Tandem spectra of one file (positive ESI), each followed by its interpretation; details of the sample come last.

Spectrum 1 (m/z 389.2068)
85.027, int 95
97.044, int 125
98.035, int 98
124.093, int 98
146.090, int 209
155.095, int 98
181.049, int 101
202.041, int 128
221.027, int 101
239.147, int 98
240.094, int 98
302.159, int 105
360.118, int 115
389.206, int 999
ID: No annotation. Observed at 0.9 min.

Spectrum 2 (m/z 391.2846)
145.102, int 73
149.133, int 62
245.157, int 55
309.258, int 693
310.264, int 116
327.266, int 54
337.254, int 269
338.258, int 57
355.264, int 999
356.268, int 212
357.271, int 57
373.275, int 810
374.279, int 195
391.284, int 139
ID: [M+H]+, C24H38O4, CC(CCC(=O)O)C1CCC2C3CCC4CC(O)CCC4(C)C3CC(=O)C12C, 12-Ketolithocholic acid [level 2]. Observed at 3.9 min.

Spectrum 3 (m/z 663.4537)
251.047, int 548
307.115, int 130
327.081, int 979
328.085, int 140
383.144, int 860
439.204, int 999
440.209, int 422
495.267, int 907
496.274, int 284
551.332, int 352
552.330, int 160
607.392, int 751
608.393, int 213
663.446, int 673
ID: [M+H]+ of C42H63O4P. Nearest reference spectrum Tris(2,4-di-tert-butylphenyl)phosphate, CC(C)(C)c1ccc(OP(=O)(Oc2ccc(C(C)(C)C)cc2C(C)(C)C)Oc2ccc(C(C)(C)C)cc2C(C)(C)C)c(C(C)(C)C)c1; the fit is partial, so an isomer is as likely. Compound class: Organic phosphoric acids and derivatives. Observed at 9.9 min.
